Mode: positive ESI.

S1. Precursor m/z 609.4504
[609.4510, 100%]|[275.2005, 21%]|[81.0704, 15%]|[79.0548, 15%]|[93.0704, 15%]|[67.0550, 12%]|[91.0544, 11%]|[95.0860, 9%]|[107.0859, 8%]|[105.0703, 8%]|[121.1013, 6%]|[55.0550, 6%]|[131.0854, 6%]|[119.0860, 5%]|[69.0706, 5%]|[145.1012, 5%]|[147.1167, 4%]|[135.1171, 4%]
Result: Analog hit: DG 36:6 | [M+H-H2O]+ | delta +13.9793 | +O -H2. That gives C39H61O5+. Treat the relationship as a lead only. It comes off at 14.3 min.
Peaks:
- 79.0548 = C6H7+
- 81.0704 = C6H9+
- 91.0544 = C7H7+
- 93.0704 = C7H9+
- 95.0860 = C7H11+
- 105.0703 = C8H9+
- 107.0859 = C8H11+
- 119.0860 = C9H11+
- 121.1013 = C9H13+
- 131.0854 = C10H11+
- 135.1171 = C10H15+
- 145.1012 = C11H13+
- 147.1167 = C11H15+
- 275.2005 = C18H27O2+
- 609.4510 = precursor

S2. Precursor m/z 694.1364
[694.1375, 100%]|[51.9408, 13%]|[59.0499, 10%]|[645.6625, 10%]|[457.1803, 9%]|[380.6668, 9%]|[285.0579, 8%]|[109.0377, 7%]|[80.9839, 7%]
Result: Not annotated. It comes off at 15.2 min.

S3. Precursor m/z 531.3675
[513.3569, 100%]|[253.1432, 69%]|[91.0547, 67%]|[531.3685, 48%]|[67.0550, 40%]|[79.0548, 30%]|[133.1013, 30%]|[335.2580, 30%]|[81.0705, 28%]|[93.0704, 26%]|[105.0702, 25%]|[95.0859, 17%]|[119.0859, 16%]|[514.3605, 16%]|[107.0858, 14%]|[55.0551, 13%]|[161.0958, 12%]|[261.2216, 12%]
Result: Ion formula C32H51O6+; adduct and structure open. It comes off at 12.3 min.
Peaks:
- 55.0551 = C4H7+
- 67.0550 = C5H7+
- 79.0548 = C6H7+
- 81.0705 = C6H9+
- 91.0547 = C7H7+
- 93.0704 = C7H9+
- 95.0859 = C7H11+
- 105.0702 = C8H9+
- 107.0858 = C8H11+
- 119.0859 = C9H11+
- 133.1013 = C10H13+
- 161.0958 = C11H13O+
- 253.1432 = C14H21O4+
- 261.2216 = C18H29O+
- 335.2580 = C21H35O3+ (C11H16O3 lost)
- 513.3569 = C32H49O5+ (H2O lost)
- 531.3685 = precursor

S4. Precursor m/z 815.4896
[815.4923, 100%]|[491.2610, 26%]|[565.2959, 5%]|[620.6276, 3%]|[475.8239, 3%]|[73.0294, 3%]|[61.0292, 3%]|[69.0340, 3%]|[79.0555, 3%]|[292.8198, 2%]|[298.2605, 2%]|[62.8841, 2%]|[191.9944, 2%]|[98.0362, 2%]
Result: Not annotated. It comes off at 13.7 min.

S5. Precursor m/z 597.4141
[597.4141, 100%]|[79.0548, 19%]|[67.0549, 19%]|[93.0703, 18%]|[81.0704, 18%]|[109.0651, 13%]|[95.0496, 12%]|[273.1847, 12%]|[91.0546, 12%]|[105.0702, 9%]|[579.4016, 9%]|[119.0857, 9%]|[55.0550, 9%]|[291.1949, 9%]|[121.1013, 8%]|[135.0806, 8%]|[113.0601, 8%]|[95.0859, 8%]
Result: Tentative composition C37H57O6+. It comes off at 11.9 min.
Peaks:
- 55.0550 = C4H7+
- 67.0549 = C5H7+
- 79.0548 = C6H7+
- 81.0704 = C6H9+
- 91.0546 = C7H7+
- 93.0703 = C7H9+
- 95.0496 = C6H7O+
- 95.0859 = C7H11+
- 105.0702 = C8H9+
- 109.0651 = C7H9O+
- 113.0601 = C6H9O2+
- 119.0857 = C9H11+
- 121.1013 = C9H13+
- 135.0806 = C9H11O+
- 273.1847 = C18H25O2+
- 597.4141 = precursor

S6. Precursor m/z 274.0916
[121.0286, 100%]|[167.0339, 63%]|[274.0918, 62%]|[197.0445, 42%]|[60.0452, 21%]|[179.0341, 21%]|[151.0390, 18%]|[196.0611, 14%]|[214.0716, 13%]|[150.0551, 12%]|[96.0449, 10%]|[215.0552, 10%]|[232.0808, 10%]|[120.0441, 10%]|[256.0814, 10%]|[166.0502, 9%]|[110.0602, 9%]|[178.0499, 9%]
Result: Ion formula C11H16NO7+; adduct and structure open. Class: Organooxygen compounds. It comes off at 13.7 min.
Peaks:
- 60.0452 = C2H6NO+
- 96.0449 = C5H6NO+ (C6H10O6 lost)
- 110.0602 = C6H8NO+ (C5H8O6 lost)
- 120.0441 = C7H6NO+ (C4H10O6 lost)
- 121.0286 = C7H5O2+ (C4H11NO5 lost)
- 150.0551 = C8H8NO2+ (C3H8O5 lost)
- 151.0390 = C8H7O3+ (C3H9NO4 lost)
- 166.0502 = C8H8NO3+ (C3H8O4 lost)
- 167.0339 = C8H7O4+ (C3H9NO3 lost)
- 178.0499 = C9H8NO3+ (C2H8O4 lost)
- 179.0341 = C9H7O4+ (C2H9NO3 lost)
- 196.0611 = C9H10NO4+ (C2H6O3 lost)
- 197.0445 = C9H9O5+ (C2H7NO2 lost)
- 214.0716 = C9H12NO5+ (C2H4O2 lost)
- 215.0552 = C9H11O6+ (C2H5NO lost)
- 256.0814 = C11H14NO6+ (H2O lost)
- 274.0918 = precursor

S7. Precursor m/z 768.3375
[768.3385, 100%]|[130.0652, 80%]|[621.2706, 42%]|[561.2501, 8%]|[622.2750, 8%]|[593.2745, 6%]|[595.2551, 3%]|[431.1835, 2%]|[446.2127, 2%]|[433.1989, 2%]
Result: Not annotated. It comes off at 11.9 min.

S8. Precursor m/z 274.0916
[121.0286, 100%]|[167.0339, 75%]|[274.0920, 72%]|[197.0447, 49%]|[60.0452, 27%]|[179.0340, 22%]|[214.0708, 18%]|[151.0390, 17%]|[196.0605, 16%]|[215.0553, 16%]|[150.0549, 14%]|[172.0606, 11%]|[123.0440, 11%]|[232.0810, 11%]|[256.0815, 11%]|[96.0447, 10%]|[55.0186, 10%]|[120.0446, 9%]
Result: Ion formula C11H16NO7+; adduct and structure open. Class: Organooxygen compounds. It comes off at 12.4 min.
Peaks:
- 55.0186 = C3H3O+
- 60.0452 = C2H6NO+
- 96.0447 = C5H6NO+ (C6H10O6 lost)
- 120.0446 = C7H6NO+ (C4H10O6 lost)
- 121.0286 = C7H5O2+ (C4H11NO5 lost)
- 123.0440 = C7H7O2+ (C4H9NO5 lost)
- 150.0549 = C8H8NO2+ (C3H8O5 lost)
- 151.0390 = C8H7O3+ (C3H9NO4 lost)
- 167.0339 = C8H7O4+ (C3H9NO3 lost)
- 172.0606 = C7H10NO4+ (C4H6O3 lost)
- 179.0340 = C9H7O4+ (C2H9NO3 lost)
- 196.0605 = C9H10NO4+ (C2H6O3 lost)
- 197.0447 = C9H9O5+ (C2H7NO2 lost)
- 214.0708 = C9H12NO5+ (C2H4O2 lost)
- 215.0553 = C9H11O6+ (C2H5NO lost)
- 256.0815 = C11H14NO6+ (H2O lost)
- 274.0920 = precursor

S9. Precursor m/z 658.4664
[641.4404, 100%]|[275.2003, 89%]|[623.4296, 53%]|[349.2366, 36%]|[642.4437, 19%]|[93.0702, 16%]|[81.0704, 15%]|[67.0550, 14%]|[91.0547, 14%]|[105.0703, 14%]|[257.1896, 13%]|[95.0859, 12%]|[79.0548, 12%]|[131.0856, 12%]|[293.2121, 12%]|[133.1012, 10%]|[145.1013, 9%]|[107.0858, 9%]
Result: C39H64NO7+; most likely C39H60O7 as [M+NH4]+. No structure assigned. It comes off at 13.4 min.
Structure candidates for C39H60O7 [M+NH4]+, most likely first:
- CCC=CCC1C(=O)C=CC1CCCCCCCC(=O)OCC(CO)OC(=O)CCCCCCCC1C=CC(=O)C1CC=CCC (in silico): 0.08
- CCC=CCC1C(=O)C=CC1CCCCCCCC(=O)OCC(O)COC(=O)CCCCCCCC1C=CC(=O)C1CC=CCC (in silico): 0.03
- other: 0.89
Peaks:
- 67.0550 = C5H7+
- 79.0548 = C6H7+
- 81.0704 = C6H9+
- 91.0547 = C7H7+
- 93.0702 = C7H9+
- 95.0859 = C7H11+
- 105.0703 = C8H9+
- 107.0858 = C8H11+
- 131.0856 = C10H11+
- 133.1012 = C10H13+
- 145.1013 = C11H13+
- 275.2003 = C18H27O2+
- 293.2121 = C18H29O3+
- 641.4404 = C39H61O7+ (NH3 lost)

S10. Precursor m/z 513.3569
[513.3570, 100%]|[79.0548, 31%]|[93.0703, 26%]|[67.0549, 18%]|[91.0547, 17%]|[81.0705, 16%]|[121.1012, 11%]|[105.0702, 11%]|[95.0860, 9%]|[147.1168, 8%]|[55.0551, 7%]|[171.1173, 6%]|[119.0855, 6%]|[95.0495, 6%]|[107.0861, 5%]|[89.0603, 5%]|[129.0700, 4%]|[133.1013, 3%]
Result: Ion formula C32H49O5+; adduct and structure open. It comes off at 12.0 min.
Peaks:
- 55.0551 = C4H7+
- 67.0549 = C5H7+
- 79.0548 = C6H7+
- 81.0705 = C6H9+
- 91.0547 = C7H7+
- 93.0703 = C7H9+
- 95.0495 = C6H7O+
- 95.0860 = C7H11+
- 105.0702 = C8H9+
- 107.0861 = C8H11+
- 119.0855 = C9H11+
- 121.1012 = C9H13+
- 129.0700 = C10H9+
- 133.1013 = C10H13+
- 147.1168 = C11H15+
- 171.1173 = C13H15+
- 513.3570 = precursor

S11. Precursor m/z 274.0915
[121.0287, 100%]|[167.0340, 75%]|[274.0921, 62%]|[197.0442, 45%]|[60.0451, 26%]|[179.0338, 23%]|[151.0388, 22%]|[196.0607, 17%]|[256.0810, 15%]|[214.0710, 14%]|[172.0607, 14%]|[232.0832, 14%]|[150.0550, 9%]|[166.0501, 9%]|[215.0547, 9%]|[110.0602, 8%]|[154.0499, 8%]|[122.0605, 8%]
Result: Neutral formula C11H19NO9 ([M+H-2H2O]+); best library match N-acetylneuraminate, SMILES CC(=O)NC1C(O)CC(O)(C(=O)O)OC1C(O)C(O)CO. Class: Organooxygen compounds. It comes off at 15.1 min.
Peaks:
- 60.0451 = C2H6NO+
- 110.0602 = C6H8NO+ (C5H8O6 lost)
- 121.0287 = C7H5O2+ (C4H11NO5 lost)
- 122.0605 = C7H8NO+ (C4H8O6 lost)
- 150.0550 = C8H8NO2+ (C3H8O5 lost)
- 151.0388 = C8H7O3+ (C3H9NO4 lost)
- 154.0499 = C7H8NO3+ (C4H8O4 lost)
- 166.0501 = C8H8NO3+ (C3H8O4 lost)
- 167.0340 = C8H7O4+ (C3H9NO3 lost)
- 172.0607 = C7H10NO4+ (C4H6O3 lost)
- 179.0338 = C9H7O4+ (C2H9NO3 lost)
- 196.0607 = C9H10NO4+ (C2H6O3 lost)
- 197.0442 = C9H9O5+ (C2H7NO2 lost)
- 214.0710 = C9H12NO5+ (C2H4O2 lost)
- 215.0547 = C9H11O6+ (C2H5NO lost)
- 274.0921 = precursor

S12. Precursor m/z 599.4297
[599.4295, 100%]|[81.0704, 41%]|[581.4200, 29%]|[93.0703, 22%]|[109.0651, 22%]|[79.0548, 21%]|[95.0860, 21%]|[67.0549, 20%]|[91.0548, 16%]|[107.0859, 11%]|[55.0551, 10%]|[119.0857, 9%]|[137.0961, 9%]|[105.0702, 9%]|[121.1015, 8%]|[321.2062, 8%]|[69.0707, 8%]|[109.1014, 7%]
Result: Tentative composition C37H59O6+. It comes off at 13.1 min.
Peaks:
- 55.0551 = C4H7+
- 67.0549 = C5H7+
- 69.0707 = C5H9+
- 79.0548 = C6H7+
- 81.0704 = C6H9+
- 91.0548 = C7H7+
- 93.0703 = C7H9+
- 95.0860 = C7H11+
- 105.0702 = C8H9+
- 107.0859 = C8H11+
- 109.0651 = C7H9O+
- 109.1014 = C8H13+
- 119.0857 = C9H11+
- 121.1015 = C9H13+
- 137.0961 = C9H13O+
- 321.2062 = C19H29O4+
- 581.4200 = C37H57O5+ (H2O lost)
- 599.4295 = precursor

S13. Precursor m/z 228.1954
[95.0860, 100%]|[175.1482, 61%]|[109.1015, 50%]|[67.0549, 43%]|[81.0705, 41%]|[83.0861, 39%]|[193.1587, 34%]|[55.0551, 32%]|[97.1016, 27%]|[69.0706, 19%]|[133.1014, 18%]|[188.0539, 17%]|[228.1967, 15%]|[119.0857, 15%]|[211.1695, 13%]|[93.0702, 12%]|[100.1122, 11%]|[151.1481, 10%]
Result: Ion formula C13H26NO2+; adduct and structure open. Class: Fatty Acyls. It comes off at 14.0 min.
Peaks:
- 55.0551 = C4H7+ (C9H19NO2 lost)
- 67.0549 = C5H7+ (C8H19NO2 lost)
- 69.0706 = C5H9+ (C8H17NO2 lost)
- 81.0705 = C6H9+ (C7H17NO2 lost)
- 83.0861 = C6H11+ (C7H15NO2 lost)
- 93.0702 = C7H9+ (C6H17NO2 lost)
- 95.0860 = C7H11+ (C6H15NO2 lost)
- 97.1016 = C7H13+ (C6H13NO2 lost)
- 100.1122 = C6H14N+ (C7H12O2 lost)
- 109.1015 = C8H13+ (C5H13NO2 lost)
- 119.0857 = C9H11+ (C4H15NO2 lost)
- 133.1014 = C10H13+ (C3H13NO2 lost)
- 151.1481 = C11H19+ (C2H7NO2 lost)
- 175.1482 = C13H19+ (2 H2O + NH3 lost)
- 193.1587 = C13H21O+ (H2O + NH3 lost)
- 211.1695 = C13H23O2+ (NH3 lost)
- 228.1967 = precursor

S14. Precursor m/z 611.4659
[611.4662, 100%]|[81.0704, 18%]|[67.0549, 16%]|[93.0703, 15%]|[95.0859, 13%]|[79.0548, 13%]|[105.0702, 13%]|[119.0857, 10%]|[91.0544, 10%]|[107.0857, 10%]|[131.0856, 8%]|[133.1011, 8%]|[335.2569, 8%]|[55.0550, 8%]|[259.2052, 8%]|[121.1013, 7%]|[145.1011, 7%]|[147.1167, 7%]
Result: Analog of DG 36:6; mass difference -2.0157, -H2. That gives C39H62O5 ([M+H]+). Most simply two fewer hydrogens (one more ring or double bond), position undetermined. The formula is firmer than the structure. It comes off at 13.4 min.
Peaks:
- 55.0550 = C4H7+
- 67.0549 = C5H7+
- 79.0548 = C6H7+
- 81.0704 = C6H9+
- 91.0544 = C7H7+
- 93.0703 = C7H9+
- 95.0859 = C7H11+
- 105.0702 = C8H9+
- 107.0857 = C8H11+
- 119.0857 = C9H11+
- 121.1013 = C9H13+
- 131.0856 = C10H11+
- 133.1011 = C10H13+
- 145.1011 = C11H13+
- 147.1167 = C11H15+
- 611.4662 = precursor

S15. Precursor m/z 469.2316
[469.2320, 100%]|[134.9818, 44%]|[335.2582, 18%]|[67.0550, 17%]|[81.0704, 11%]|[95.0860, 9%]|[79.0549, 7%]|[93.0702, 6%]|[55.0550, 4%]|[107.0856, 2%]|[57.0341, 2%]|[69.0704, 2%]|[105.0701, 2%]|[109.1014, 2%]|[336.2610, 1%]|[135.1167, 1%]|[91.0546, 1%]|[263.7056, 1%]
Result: C22H39NaO7P+; most likely C22H39O7P as [M+Na]+. No structure assigned. It comes off at 14.0 min.
Peaks:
- 55.0550 = C4H7+
- 57.0341 = C3H5O+
- 67.0550 = C5H7+
- 69.0704 = C5H9+
- 79.0549 = C6H7+
- 81.0704 = C6H9+
- 93.0702 = C7H9+
- 95.0860 = C7H11+
- 105.0701 = C8H9+
- 107.0856 = C8H11+
- 134.9818 = CH5NaO4P+
- 335.2582 = C21H35O3+ (CH4NaO4P lost)
- 469.2320 = precursor

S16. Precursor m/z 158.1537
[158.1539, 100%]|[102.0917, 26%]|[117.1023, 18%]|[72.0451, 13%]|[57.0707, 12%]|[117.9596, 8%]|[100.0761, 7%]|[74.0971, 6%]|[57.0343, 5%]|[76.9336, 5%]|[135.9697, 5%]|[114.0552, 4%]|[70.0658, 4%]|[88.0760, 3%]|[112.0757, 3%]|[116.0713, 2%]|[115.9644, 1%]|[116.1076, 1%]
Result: C9H20NO+; most likely C9H19NO as [M+H]+. No structure assigned. It comes off at 14.4 min.
Structure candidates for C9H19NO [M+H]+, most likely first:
- isovaleryl diethylamide, CCN(CC)C(=O)CC(C)C: 0.08
- N,N-diethylpentanamide, CCCCC(=O)N(CC)CC: 0.04
- N-(2-methylpropyl)pentanamide, CCCCC(=O)NCC(C)C: 0.03
- other: 0.85
Peaks:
- 57.0343 = C3H5O+ (C6H15N lost)
- 57.0707 = C4H9+ (C5H11NO lost)
- 70.0658 = C4H8N+ (C5H12O lost)
- 72.0451 = C3H6NO+ (C6H14 lost)
- 74.0971 = C4H12N+ (C5H8O lost)
- 88.0760 = C4H10NO+ (C5H10 lost)
- 100.0761 = C5H10NO+ (C4H10 lost)
- 102.0917 = C5H12NO+ (C4H8 lost)
- 116.1076 = C6H14NO+ (C3H6 lost)
- 158.1539 = precursor

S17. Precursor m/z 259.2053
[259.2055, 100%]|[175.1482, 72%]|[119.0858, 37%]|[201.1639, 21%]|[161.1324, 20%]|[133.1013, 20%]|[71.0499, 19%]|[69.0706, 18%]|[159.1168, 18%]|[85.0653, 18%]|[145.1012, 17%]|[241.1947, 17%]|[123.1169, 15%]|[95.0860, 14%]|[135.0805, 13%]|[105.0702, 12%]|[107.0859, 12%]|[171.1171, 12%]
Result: Ion formula C18H27O+; adduct and structure open. Class: Prenol lipids. It comes off at 12.7 min.
Peaks:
- 69.0706 = C5H9+ (C13H18O lost)
- 71.0499 = C4H7O+ (C14H20 lost)
- 85.0653 = C5H9O+ (C13H18 lost)
- 95.0860 = C7H11+ (C11H16O lost)
- 105.0702 = C8H9+ (C10H18O lost)
- 107.0859 = C8H11+ (C10H16O lost)
- 119.0858 = C9H11+ (C9H16O lost)
- 123.1169 = C9H15+ (C9H12O lost)
- 133.1013 = C10H13+ (C8H14O lost)
- 135.0805 = C9H11O+ (C9H16 lost)
- 145.1012 = C11H13+ (C7H14O lost)
- 159.1168 = C12H15+ (C6H12O lost)
- 161.1324 = C12H17+ (C6H10O lost)
- 171.1171 = C13H15+ (C5H12O lost)
- 175.1482 = C13H19+ (C5H8O lost)
- 201.1639 = C15H21+ (C3H6O lost)
- 241.1947 = C18H25+ (H2O lost)
- 259.2055 = precursor

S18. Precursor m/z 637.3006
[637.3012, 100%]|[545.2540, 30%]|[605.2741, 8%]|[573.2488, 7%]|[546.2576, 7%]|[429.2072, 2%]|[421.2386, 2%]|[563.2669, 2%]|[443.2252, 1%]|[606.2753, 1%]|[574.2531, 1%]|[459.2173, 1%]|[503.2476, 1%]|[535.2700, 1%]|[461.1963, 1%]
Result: C37H41N4O6+; most likely C37H40N4O6 as [M+H]+. No structure assigned. It comes off at 15.3 min.
Structure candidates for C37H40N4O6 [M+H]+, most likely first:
- C=Cc1c(C)c2cc3[nH]c(cc4nc(c(CC(=O)OC)c5nc(cc1[nH]2)C(C)=C5C(=O)OC)C(CCC(=O)OC)C4C)c(C)c3C=C: 0.33
- C=Cc1cc2cc3[nH]c(cc4nc(cc5nc(cc1[nH]2)C(C)=C5CCC(=O)OC)C(CCC(=O)OC)=C4C)c(C)c3CCC(=O)OC: 0.03
- other: 0.64
Peaks:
- 545.2540 = C31H35N3O6+•
- 563.2669 = C34H35N4O4+ (C3H6O2 lost)
- 637.3012 = precursor

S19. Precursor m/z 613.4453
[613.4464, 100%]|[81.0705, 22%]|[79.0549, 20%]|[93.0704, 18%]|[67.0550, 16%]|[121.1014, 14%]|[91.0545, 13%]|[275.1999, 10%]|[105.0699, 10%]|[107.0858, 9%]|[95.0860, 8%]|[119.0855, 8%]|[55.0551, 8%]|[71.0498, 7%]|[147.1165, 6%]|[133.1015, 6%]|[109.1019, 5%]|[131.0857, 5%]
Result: Ion formula C38H61O6+; adduct and structure open. It comes off at 13.9 min.
Peaks:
- 55.0551 = C4H7+
- 67.0550 = C5H7+
- 71.0498 = C4H7O+
- 79.0549 = C6H7+
- 81.0705 = C6H9+
- 91.0545 = C7H7+
- 93.0704 = C7H9+
- 95.0860 = C7H11+
- 105.0699 = C8H9+
- 107.0858 = C8H11+
- 109.1019 = C8H13+
- 119.0855 = C9H11+
- 121.1014 = C9H13+
- 131.0857 = C10H11+
- 133.1015 = C10H13+
- 147.1165 = C11H15+
- 613.4464 = precursor

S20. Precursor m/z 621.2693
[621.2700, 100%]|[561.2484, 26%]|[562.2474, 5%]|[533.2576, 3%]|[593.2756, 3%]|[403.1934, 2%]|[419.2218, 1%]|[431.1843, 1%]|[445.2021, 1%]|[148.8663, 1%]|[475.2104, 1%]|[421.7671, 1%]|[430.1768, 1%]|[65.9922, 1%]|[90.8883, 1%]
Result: Unassigned. It comes off at 14.0 min.

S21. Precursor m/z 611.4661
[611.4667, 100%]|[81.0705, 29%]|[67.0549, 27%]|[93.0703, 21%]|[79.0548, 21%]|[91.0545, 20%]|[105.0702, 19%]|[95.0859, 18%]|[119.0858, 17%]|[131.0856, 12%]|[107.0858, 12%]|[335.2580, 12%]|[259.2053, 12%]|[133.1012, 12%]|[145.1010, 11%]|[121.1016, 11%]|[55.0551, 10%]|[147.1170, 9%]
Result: Ion formula C39H63O5+; adduct and structure open. It comes off at 14.6 min.
Peaks:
- 55.0551 = C4H7+
- 67.0549 = C5H7+
- 79.0548 = C6H7+
- 81.0705 = C6H9+
- 91.0545 = C7H7+
- 93.0703 = C7H9+
- 95.0859 = C7H11+
- 105.0702 = C8H9+
- 107.0858 = C8H11+
- 119.0858 = C9H11+
- 121.1016 = C9H13+
- 131.0856 = C10H11+
- 133.1012 = C10H13+
- 145.1010 = C11H13+
- 147.1170 = C11H15+
- 259.2053 = C18H27O+
- 335.2580 = C21H35O3+
- 611.4667 = precursor

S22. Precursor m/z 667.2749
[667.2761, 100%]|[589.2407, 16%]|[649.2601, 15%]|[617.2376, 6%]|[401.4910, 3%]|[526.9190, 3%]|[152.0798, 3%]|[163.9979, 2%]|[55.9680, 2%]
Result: Unknown. It comes off at 13.6 min.

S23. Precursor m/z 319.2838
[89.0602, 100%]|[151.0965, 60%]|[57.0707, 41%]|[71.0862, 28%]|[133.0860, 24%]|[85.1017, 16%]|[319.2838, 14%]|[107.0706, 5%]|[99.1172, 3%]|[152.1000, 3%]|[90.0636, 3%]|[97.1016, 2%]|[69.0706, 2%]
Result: Level 2: Triethylene Glycol Monododecyl Ether | C18H38O4 | [M+H]+ | CCCCCCCCCCCCOCCOCCOCCO Branching and double-bond position are not determined by this spectrum. It comes off at 12.1 min.
Peaks:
- 57.0707 = C4H9+
- 71.0862 = C5H11+
- 85.1017 = C6H13+
- 97.1016 = C7H13+
- 99.1172 = C7H15+
- 107.0706 = C4H11O3+
- 151.0965 = C6H15O4+ (C12H24 lost)
- 319.2838 = precursor

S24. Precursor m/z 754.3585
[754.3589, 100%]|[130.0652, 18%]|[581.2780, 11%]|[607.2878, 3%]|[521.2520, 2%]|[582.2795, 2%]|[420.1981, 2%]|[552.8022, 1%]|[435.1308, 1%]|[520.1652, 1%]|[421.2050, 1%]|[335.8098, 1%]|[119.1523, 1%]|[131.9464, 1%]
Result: Unassigned. It comes off at 12.8 min.

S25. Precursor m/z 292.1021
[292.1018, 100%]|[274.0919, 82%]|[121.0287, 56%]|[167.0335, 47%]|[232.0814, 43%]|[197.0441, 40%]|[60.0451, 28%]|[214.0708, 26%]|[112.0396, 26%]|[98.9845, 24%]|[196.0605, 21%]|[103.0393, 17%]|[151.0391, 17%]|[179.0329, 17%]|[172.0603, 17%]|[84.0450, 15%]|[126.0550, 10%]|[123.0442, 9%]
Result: Level 2: N-acetylneuraminate | C11H19NO9 | [M+H-H2O]+ | CC(=O)NC1C(O)CC(O)(C(=O)O)OC1C(O)C(O)CO Regioisomers cannot be ruled out by MS2. It comes off at 14.5 min.
Peaks:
- 60.0451 = C2H6NO+
- 84.0450 = C4H6NO+
- 103.0393 = C4H7O3+ (C7H11NO5 lost)
- 112.0396 = C5H6NO2+ (C6H12O6 lost)
- 121.0287 = C7H5O2+ (C4H13NO6 lost)
- 123.0442 = C7H7O2+ (C4H11NO6 lost)
- 126.0550 = C6H8NO2+ (C5H10O6 lost)
- 151.0391 = C8H7O3+ (C3H11NO5 lost)
- 167.0335 = C8H7O4+ (C3H11NO4 lost)
- 172.0603 = C7H10NO4+ (C4H8O4 lost)
- 196.0605 = C9H10NO4+ (C2H8O4 lost)
- 197.0441 = C9H9O5+ (C2H9NO3 lost)
- 214.0708 = C9H12NO5+ (C2H6O3 lost)
- 232.0814 = C9H14NO6+ (C2H4O2 lost)
- 274.0919 = C11H16NO7+ (H2O lost)
- 292.1018 = precursor

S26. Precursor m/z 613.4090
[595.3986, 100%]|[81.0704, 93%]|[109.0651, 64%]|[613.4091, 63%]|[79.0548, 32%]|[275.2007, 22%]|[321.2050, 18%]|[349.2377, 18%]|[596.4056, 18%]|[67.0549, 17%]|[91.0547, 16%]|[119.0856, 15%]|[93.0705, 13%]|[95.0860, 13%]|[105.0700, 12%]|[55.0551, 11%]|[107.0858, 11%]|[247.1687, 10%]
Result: Precursor ion composition C37H57O7+; no structure assigned. It comes off at 12.0 min.
Peaks:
- 55.0551 = C4H7+
- 67.0549 = C5H7+
- 79.0548 = C6H7+
- 81.0704 = C6H9+
- 91.0547 = C7H7+
- 93.0705 = C7H9+
- 95.0860 = C7H11+
- 105.0700 = C8H9+
- 107.0858 = C8H11+
- 109.0651 = C7H9O+
- 119.0856 = C9H11+
- 275.2007 = C18H27O2+
- 349.2377 = C21H33O4+
- 595.3986 = C37H55O6+ (H2O lost)
- 613.4091 = precursor

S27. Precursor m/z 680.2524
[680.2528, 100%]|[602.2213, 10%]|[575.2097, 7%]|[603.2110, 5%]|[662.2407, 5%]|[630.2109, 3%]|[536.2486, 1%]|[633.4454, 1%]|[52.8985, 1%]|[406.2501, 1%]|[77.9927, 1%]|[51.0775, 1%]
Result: Formula C33H39F2NO12 ([M+H]+), rings plus double bonds: 14. No structure assigned. It comes off at 14.7 min.
Peaks:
- 406.2501 = C27H34O3+•
- 536.2486 = C27H38NO10+ (C6H2F2O2 lost)
- 575.2097 = C30H33F2O9+ (C3H7NO3 lost)
- 602.2213 = C31H34F2NO9+ (C2H6O3 lost)
- 603.2110 = C30H34FNO11+•
- 630.2109 = C32H35FO12+•
- 662.2407 = C33H38F2NO11+ (H2O lost)
- 680.2528 = precursor

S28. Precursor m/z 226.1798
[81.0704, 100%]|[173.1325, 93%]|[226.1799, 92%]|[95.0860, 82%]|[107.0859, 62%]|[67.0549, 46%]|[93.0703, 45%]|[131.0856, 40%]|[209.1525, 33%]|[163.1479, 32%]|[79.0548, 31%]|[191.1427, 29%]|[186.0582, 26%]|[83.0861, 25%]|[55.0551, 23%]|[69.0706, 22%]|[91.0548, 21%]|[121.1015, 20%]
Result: Ion formula C13H24NO2+; adduct and structure open. It comes off at 13.8 min.
Peaks:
- 55.0551 = C4H7+ (C9H17NO2 lost)
- 67.0549 = C5H7+ (C8H17NO2 lost)
- 69.0706 = C5H9+ (C8H15NO2 lost)
- 79.0548 = C6H7+ (C7H17NO2 lost)
- 81.0704 = C6H9+ (C7H15NO2 lost)
- 83.0861 = C6H11+ (C7H13NO2 lost)
- 91.0548 = C7H7+ (C6H17NO2 lost)
- 93.0703 = C7H9+ (C6H15NO2 lost)
- 95.0860 = C7H11+ (C6H13NO2 lost)
- 107.0859 = C8H11+ (C5H13NO2 lost)
- 121.1015 = C9H13+ (C4H11NO2 lost)
- 131.0856 = C10H11+ (C3H13NO2 lost)
- 163.1479 = C12H19+ (CH5NO2 lost)
- 173.1325 = C13H17+ (2 H2O + NH3 lost)
- 191.1427 = C13H19O+ (H2O + NH3 lost)
- 226.1799 = precursor

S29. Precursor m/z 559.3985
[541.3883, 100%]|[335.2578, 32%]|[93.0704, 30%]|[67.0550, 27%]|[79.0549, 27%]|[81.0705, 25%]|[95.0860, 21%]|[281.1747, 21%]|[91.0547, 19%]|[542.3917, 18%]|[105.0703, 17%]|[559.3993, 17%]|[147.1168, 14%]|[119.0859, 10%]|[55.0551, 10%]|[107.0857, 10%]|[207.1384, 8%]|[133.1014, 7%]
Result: Tentative composition C34H55O6+. It comes off at 13.1 min.
Peaks:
- 55.0551 = C4H7+
- 67.0550 = C5H7+
- 79.0549 = C6H7+
- 81.0705 = C6H9+
- 91.0547 = C7H7+
- 93.0704 = C7H9+
- 95.0860 = C7H11+
- 105.0703 = C8H9+
- 107.0857 = C8H11+
- 119.0859 = C9H11+
- 133.1014 = C10H13+
- 147.1168 = C11H15+
- 207.1384 = C13H19O2+
- 281.1747 = C16H25O4+
- 335.2578 = C21H35O3+
- 541.3883 = C34H53O5+ (H2O lost)
- 559.3993 = precursor

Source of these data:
Run type: pooled QC
Title: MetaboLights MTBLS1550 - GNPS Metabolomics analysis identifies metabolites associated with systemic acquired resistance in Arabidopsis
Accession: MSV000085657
